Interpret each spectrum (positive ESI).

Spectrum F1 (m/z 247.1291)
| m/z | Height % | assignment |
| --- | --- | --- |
| 247.1288 | 66.6 | C10H19N2O5+ precursor |
| 229.1191 | 5.5 | C10H17N2O4+ (loss of H2O) |
| 189.0868 | 100.0 | C7H13N2O4+ (loss of C3H6O) |
| 177.0867 | 8.8 | C6H13N2O4+ (loss of C4H6O) |
| 160.0603 | 23.3 | C6H10NO4+ (loss of C4H9NO) |
| 143.0815 | 25.9 | C6H11N2O2+ (loss of C4H8O3) |
| 132.0654 | 10.3 | C5H10NO3+ (loss of C5H9NO2) |
| 114.0915 | 74.7 | C6H12NO+ (loss of C4H7NO4) |
| 102.0552 | 6.0 | C4H8NO2+ (loss of C6H11NO3) |
| 58.0652 | 5.5 | C3H8N+ (loss of C7H11NO5) |
| 56.0497 | 15.4 | C3H6N+ (loss of C7H13NO5) |
Annotation: Likely formula C10H18N2O5 ([M+H]+, ion C10H19N2O5+). Class: Carboxylic acids and derivatives. RT 1.0 min.

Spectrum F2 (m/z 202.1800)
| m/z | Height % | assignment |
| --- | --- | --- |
| 123.1186 | 5.0 |  |
| 102.0916 | 100.0 | C5H12NO+ (loss of C6H12O) |
| 85.0649 | 6.4 | C5H9O+ (loss of C6H15NO) |
| 62.0602 | 38.2 | C2H8NO+ (loss of C9H16O) |
Annotation: Level 2: 4-Hydroxy-1-(2-hydroxyethyl)-2,2,6,6-tetramethylpiperidine | C11H23NO2 | [M+H]+ | CC1(C)CC(O)CC(C)(C)N1CCO. RT 1.1 min.

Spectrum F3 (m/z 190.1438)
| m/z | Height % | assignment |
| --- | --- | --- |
| 190.1434 | 10.6 | C9H20NO3+ precursor |
| 172.1330 | 100.0 | C9H18NO2+ (loss of H2O) |
| 154.1225 | 4.7 | C9H16NO+ (loss of 2 H2O) |
| 127.1229 | 13.3 |  |
| 114.0915 | 7.3 | C6H12NO+ (loss of C3H8O2) |
Annotation: Likely formula C9H19NO3 ([M+H]+, ion C9H20NO3+). RT 1.2 min.

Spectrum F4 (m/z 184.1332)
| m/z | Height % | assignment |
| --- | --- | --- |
| 184.1330 | 100.0 | C10H18NO2+ precursor |
| 166.1226 | 9.4 | C10H16NO+ (loss of H2O) |
| 160.9713 | 2.6 |  |
| 140.1068 | 11.3 | C8H14NO+ (loss of C2H4O) |
| 132.9754 | 1.7 |  |
| 131.9741 | 2.2 |  |
| 126.0913 | 16.3 | C7H12NO+ (loss of C3H6O) |
| 114.9662 | 3.3 |  |
| 113.9639 | 4.5 |  |
| 111.0807 | 2.2 | C7H11O+ (loss of C3H7NO) |
| 101.0793 | 1.8 |  |
| 100.0759 | 5.3 | C5H10NO+ (loss of C5H8O) |
| 97.0651 | 1.7 | C6H9O+ (loss of C4H9NO) |
| 84.0809 | 5.4 | C5H10N+ (loss of C5H8O2) |
| 82.0652 | 2.4 | C5H8N+ (loss of C5H10O2) |
| 72.9373 | 1.5 |  |
| 70.0652 | 3.9 | C4H8N+ (loss of C6H10O2) |
| 68.0494 | 2.9 | C4H6N+ (loss of C6H12O2) |
Annotation: Ion formula C10H18NO2+; adduct and structure open. RT 1.3 min.

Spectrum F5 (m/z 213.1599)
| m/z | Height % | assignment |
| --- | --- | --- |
| 213.1595 | 17.6 | C11H21N2O2+ precursor |
| 155.1179 | 100.0 | C8H15N2O+ (loss of C3H6O) |
| 86.0602 | 28.0 | C4H8NO+ (loss of C7H13NO) |
Annotation: Likely formula C11H20N2O2 ([M+H]+, ion C11H21N2O2+). RT 1.6 min.
Chance of each structure for C11H20N2O2 [M+H]+: N-ethyl-N-methyl-2-(2-oxopropyl)pyrrolidine-1-carboxamide, CCN(C)C(=O)N1CCCC1CC(C)=O, p=0.15; N-methyl-3-[2-(2-oxopropyl)pyrrolidin-1-yl]propanamide, CNC(=O)CCN1CCCC1CC(C)=O, p=0.04; not listed, p=0.81

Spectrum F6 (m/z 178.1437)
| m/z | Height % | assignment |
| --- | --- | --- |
| 178.1436 | 69.6 | C8H20NO3+ precursor |
| 160.1330 | 4.8 | C8H18NO2+ (loss of H2O) |
| 159.9695 | 6.0 |  |
| 141.9585 | 5.2 |  |
| 131.9742 | 6.4 |  |
| 119.0493 | 14.7 |  |
| 116.1071 | 100.0 | C6H14NO+ (loss of C2H6O2) |
| 113.9638 | 12.1 |  |
| 98.0967 | 80.0 | C6H12N+ (loss of C2H8O3) |
| 58.0653 | 7.4 | C3H8N+ (loss of C5H12O3) |
Annotation: Likely formula C8H19NO3 ([M+H]+, ion C8H20NO3+). Class: Organooxygen compounds. RT 1.6 min.

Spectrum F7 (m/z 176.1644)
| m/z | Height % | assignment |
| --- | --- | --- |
| 176.1644 | 100.0 | C9H22NO2+ precursor |
| 158.1539 | 35.5 | C9H20NO+ (loss of H2O) |
| 158.0027 | 7.6 |  |
| 140.1432 | 2.5 | C9H18N+ (loss of 2 H2O) |
| 134.1175 | 1.5 | C6H16NO2+ (loss of C3H6) |
| 125.0025 | 23.7 |  |
| 118.1226 | 1.8 | C6H16NO+ (loss of C3H6O) |
| 116.1071 | 9.9 | C6H14NO+ (loss of C3H8O) |
| 106.9922 | 10.5 |  |
| 101.0601 | 4.0 |  |
| 100.1123 | 8.2 | C6H14N+ (loss of C3H8O2) |
| 98.0967 | 11.5 | C6H12N+ (loss of C3H10O2) |
| 97.0079 | 3.5 |  |
| 59.0493 | 2.5 | C3H7O+ (loss of C6H15NO) |
| 58.0653 | 2.7 | C3H8N+ (loss of C6H14O2) |
Annotation: Likely formula C9H21NO2 ([M+H]+, ion C9H22NO2+). Class: Organonitrogen compounds. RT 1.7 min.
Chance of each structure for C9H21NO2 [M+H]+: 1-[2-hydroxypropyl(propyl)amino]propan-2-ol, CCCN(CC(C)O)CC(C)O, p=0.13; not listed, p=0.87

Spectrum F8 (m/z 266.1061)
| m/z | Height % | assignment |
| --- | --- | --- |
| 266.1056 | 31.2 | C10H20NO5S+ precursor |
| 208.0637 | 100.0 | C7H14NO4S+ (loss of C3H6O) |
| 186.1486 | 9.3 | C10H20NO2+ (loss of SO3) |
| 128.1070 | 42.0 | C7H14NO+ (loss of C3H6O4S) |
Annotation: Likely formula C10H19NO5S ([M+H]+, ion C10H20NO5S+). RT 1.9 min.

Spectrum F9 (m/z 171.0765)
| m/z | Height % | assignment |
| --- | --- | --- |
| 171.0764 | 100.0 | C7H11N2O3+ precursor |
| 153.0658 | 45.1 | C7H9N2O2+ (loss of H2O) |
| 111.0555 | 6.6 | C5H7N2O+ (loss of C2H4O2) |
| 110.0602 | 2.0 | C6H8NO+ (loss of CH3NO2) |
| 109.0763 | 18.0 | C6H9N2+ (loss of CH2O3) |
| 101.0237 | 3.4 | C4H5O3+ (loss of C3H6N2) |
| 99.0556 | 19.2 | C4H7N2O+ (loss of C3H4O2) |
| 93.0007 | 2.9 |  |
| 89.0711 | 5.2 | C3H9N2O+ (loss of C4H2O2) |
| 72.0444 | 5.9 | C3H6NO+ (loss of C4H5NO2) |
| 71.0604 | 10.8 | C3H7N2+ (loss of C4H4O3) |
| 56.0497 | 3.7 | C3H6N+ (loss of C4H5NO3) |
| 55.0181 | 8.9 | C3H3O+ (loss of C4H8N2O2) |
Annotation: Ion formula C7H11N2O3+; adduct and structure open. RT 2.1 min.

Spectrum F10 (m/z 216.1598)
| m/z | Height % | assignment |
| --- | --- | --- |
| 216.1596 | 100.0 | C11H22NO3+ precursor |
| 158.1177 | 2.8 | C8H16NO2+ (loss of C3H6O) |
| 154.1227 | 60.2 | C9H16NO+ (loss of C2H6O2) |
| 114.0916 | 2.5 | C6H12NO+ (loss of C5H10O2) |
| 113.0837 | 2.9 |  |
| 112.0759 | 17.0 | C6H10NO+ (loss of C5H12O2) |
| 102.0553 | 2.8 | C4H8NO2+ (loss of C7H14O) |
| 101.0600 | 2.5 | C5H9O2+ (loss of C6H13NO) |
| 97.0889 | 3.4 |  |
| 88.0395 | 9.9 | C3H6NO2+ (loss of C8H16O) |
| 84.0446 | 2.5 | C4H6NO+ (loss of C7H16O2) |
| 70.0651 | 2.7 | C4H8N+ (loss of C7H14O3) |
| 59.0493 | 5.6 | C3H7O+ (loss of C8H15NO2) |
Annotation: Ion formula C11H22NO3+; adduct and structure open. RT 2.1 min.

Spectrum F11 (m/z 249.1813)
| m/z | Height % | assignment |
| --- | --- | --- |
| 249.1810 | 48.2 | C11H25N2O4+ precursor |
| 174.1488 | 100.0 | C9H20NO2+ (loss of C2H5NO2) |
| 156.1383 | 27.9 | C9H18NO+ (loss of C2H7NO3) |
| 116.1071 | 5.3 | C6H14NO+ (loss of C5H11NO3) |
| 116.0708 | 33.4 | C5H10NO2+ (loss of C6H15NO2) |
| 98.0967 | 13.6 | C6H12N+ (loss of C5H13NO4) |
| 59.0493 | 5.1 | C3H7O+ (loss of C8H18N2O3) |
Annotation: Likely formula C11H24N2O4 ([M+H]+, ion C11H25N2O4+). RT 2.2 min.

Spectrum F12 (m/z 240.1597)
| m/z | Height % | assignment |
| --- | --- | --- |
| 240.1595 | 100.0 | C13H22NO3+ precursor |
| 222.1486 | 2.4 | C13H20NO2+ (loss of H2O) |
| 195.1240 | 2.9 |  |
| 182.1175 | 22.1 | C10H16NO2+ (loss of C3H6O) |
| 180.0769 | 1.0 |  |
| 164.1071 | 1.1 | C10H14NO+ (loss of C3H8O2) |
| 154.0974 | 1.4 |  |
| 136.0866 | 1.9 |  |
| 70.0652 | 14.6 | C4H8N+ (loss of C9H14O3) |
Annotation: Ion formula C13H22NO3+; adduct and structure open. RT 2.2 min.

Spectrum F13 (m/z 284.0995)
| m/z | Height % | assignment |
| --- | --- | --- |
| 266.0875 | 6.0 | C10H12N5O4+ (loss of H2O) |
| 248.0773 | 7.8 | C10H10N5O3+ (loss of 2 H2O) |
| 237.1709 | 13.3 |  |
| 230.0671 | 7.2 | C10H8N5O2+ (loss of 3 H2O) |
| 226.1074 | 4.6 |  |
| 208.1449 | 6.1 |  |
| 194.1286 | 9.4 |  |
| 194.0674 | 11.8 | C7H8N5O2+ (loss of C3H6O3) |
| 175.0963 | 9.7 |  |
| 152.0567 | 100.0 | C5H6N5O+ (loss of C5H8O4) |
| 143.0699 | 4.5 | C7H11O3+ (loss of C3H3N5O2) |
| 99.0441 | 10.1 | C5H7O2+ (loss of C5H7N5O3) |
| 99.0328 | 14.4 |  |
| 98.0320 | 15.0 |  |
| 97.0287 | 34.7 | C5H5O2+ (loss of C5H9N5O3) |
| 85.0285 | 10.1 | C4H5O2+ (loss of C6H9N5O3) |
| 70.0652 | 4.8 | C4H8N+ |
Annotation: Likely formula C10H13N5O5 ([M+H]+, ion C10H14N5O5+). RT 2.2 min.

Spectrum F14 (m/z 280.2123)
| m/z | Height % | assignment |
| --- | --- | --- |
| 280.2119 | 100.0 | C13H30NO5+ precursor |
| 262.2014 | 8.3 | C13H28NO4+ (loss of H2O) |
| 218.1753 | 17.9 | C11H24NO3+ (loss of C2H6O2) |
| 200.1645 | 1.8 | C11H22NO2+ (loss of C2H8O3) |
| 185.0999 | 5.9 |  |
| 184.0963 | 1.9 |  |
| 174.1488 | 32.8 | C9H20NO2+ (loss of C4H10O3) |
| 160.1331 | 1.3 | C8H18NO2+ (loss of C5H12O3) |
| 156.1383 | 27.8 |  |
| 138.1277 | 2.0 | C9H16N+ (loss of C4H14O5) |
| 131.0704 | 1.9 | C6H11O3+ (loss of C7H19NO2) |
| 116.1072 | 4.1 | C6H14NO+ (loss of C7H16O4) |
| 114.0916 | 2.3 | C6H12NO+ (loss of C7H18O4) |
| 98.0967 | 11.8 | C6H12N+ (loss of C7H18O5) |
| 59.0494 | 3.7 | C3H7O+ |
Annotation: Ion formula C13H30NO5+; adduct and structure open. RT 2.3 min.

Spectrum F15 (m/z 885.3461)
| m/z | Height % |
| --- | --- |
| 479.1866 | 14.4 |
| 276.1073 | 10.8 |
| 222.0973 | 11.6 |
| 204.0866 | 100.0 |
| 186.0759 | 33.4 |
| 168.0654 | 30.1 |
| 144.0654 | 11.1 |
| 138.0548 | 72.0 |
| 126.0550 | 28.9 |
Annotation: No confident match or formula. RT 2.4 min.

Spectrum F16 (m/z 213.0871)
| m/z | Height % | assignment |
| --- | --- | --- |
| 213.0869 | 100.0 | C9H13N2O4+ precursor |
| 195.0762 | 62.2 | C9H11N2O3+ (loss of H2O) |
| 178.0734 | 3.3 |  |
| 153.0658 | 5.6 | C7H9N2O2+ (loss of C2H4O2) |
| 151.0865 | 5.1 | C8H11N2O+ (loss of CH2O3) |
| 141.0657 | 5.9 | C6H9N2O2+ (loss of C3H4O2) |
| 133.0760 | 15.3 | C8H9N2+ (loss of CH4O4) |
| 109.0762 | 4.0 | C6H9N2+ (loss of C3H4O4) |
| 96.0446 | 2.9 | C5H6NO+ (loss of C4H7NO3) |
| 55.0181 | 5.9 | C3H3O+ (loss of C6H10N2O3) |
Annotation: Ion formula C9H13N2O4+; adduct and structure open. RT 2.4 min.

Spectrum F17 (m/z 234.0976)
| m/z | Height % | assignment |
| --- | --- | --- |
| 234.0958 | 6.5 | C9H16NO6+ precursor |
| 217.1071 | 13.5 |  |
| 217.0723 | 4.0 |  |
| 189.0755 | 10.8 | C8H13O5+ (loss of CH3NO) |
| 174.1485 | 6.6 |  |
| 173.0807 | 6.5 | C8H13O4+ (loss of CH3NO2) |
| 171.0650 | 9.9 | C8H11O4+ (loss of CH5NO2) |
| 153.0545 | 5.9 | C8H9O3+ (loss of CH7NO3) |
| 143.0703 | 100.0 | C7H11O3+ (loss of C2H5NO3) |
| 111.0442 | 14.1 | C6H7O2+ (loss of C3H9NO4) |
| 101.0600 | 11.9 | C5H9O2+ (loss of C4H7NO4) |
| 85.0285 | 30.3 | C4H5O2+ (loss of C5H11NO4) |
Annotation: Ion formula C9H16NO6+; adduct and structure open. RT 2.5 min.

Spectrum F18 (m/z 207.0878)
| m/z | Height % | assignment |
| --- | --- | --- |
| 207.0874 | 100.0 | C9H11N4O2+ precursor |
| 137.0456 | 70.6 | C5H5N4O+ (loss of C4H6O) |
| 71.0491 | 23.5 | C4H7O+ (loss of C5H4N4O) |
Annotation: Likely formula C9H10N4O2 ([M+H]+, ion C9H11N4O2+). Class: Imidazopyrimidines. RT 2.5 min.
Chance of each structure for C9H10N4O2 [M+H]+: CC(=O)CCn1cnc2c(=O)[nH]cnc21 (in silico), p=0.06; CC(=O)CCn1cnc2nc[nH]c(=O)c21 (in silico), p=0.05; not listed, p=0.89

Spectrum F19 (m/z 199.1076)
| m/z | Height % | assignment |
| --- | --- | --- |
| 199.1076 | 97.2 | C9H15N2O3+ precursor |
| 181.1380 | 8.6 |  |
| 181.0971 | 53.7 | C9H13N2O2+ (loss of H2O) |
| 141.1070 | 5.1 |  |
| 100.0760 | 100.0 | C5H10NO+ (loss of C4H5NO2) |
| 96.0684 | 6.3 |  |
| 95.0606 | 10.5 | C5H7N2+ (loss of C4H8O3) |
| 71.0604 | 14.2 | C3H7N2+ (loss of C6H8O3) |
Annotation: Ion formula probably C9H15N2O3+. RT 2.5 min.

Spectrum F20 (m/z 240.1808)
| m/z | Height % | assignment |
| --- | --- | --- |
| 209.1018 | 5.7 |  |
| 199.1487 | 8.3 |  |
| 195.1225 | 100.0 | C8H19O5+ (loss of C2H7N) |
| 193.1531 | 4.4 |  |
| 177.1120 | 4.6 | C8H17O4+ (loss of C2H9NO) |
| 163.0970 | 4.9 | C7H15O4+ (loss of C3H11NO) |
| 133.0858 | 22.1 |  |
| 107.0705 | 4.3 | C4H11O3+ (loss of C6H15NO2) |
| 103.0392 | 20.3 | C4H7O3+ (loss of C6H19NO2) |
| 89.0598 | 40.0 | C4H9O2+ (loss of C6H17NO3) |
Annotation: Likely formula C10H22O5 ([M+NH4]+, ion C10H26NO5+). Class: Organooxygen compounds. RT 2.6 min.
Chance of each structure for C10H22O5 [M+NH4]+: 3,6,9,12-Tetraoxatetradecan-1-ol, CCOCCOCCOCCOCCO, p=0.41; not listed, p=0.59

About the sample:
Organism listed for the study: Cyanobacteria
Mass spectrometer: Q Exactive
Preparation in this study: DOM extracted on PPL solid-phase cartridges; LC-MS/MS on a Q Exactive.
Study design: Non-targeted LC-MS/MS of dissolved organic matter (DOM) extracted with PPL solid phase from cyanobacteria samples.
Material: dissolved organic matter PPL extract
Extract: PPL solid phase extraction
Project: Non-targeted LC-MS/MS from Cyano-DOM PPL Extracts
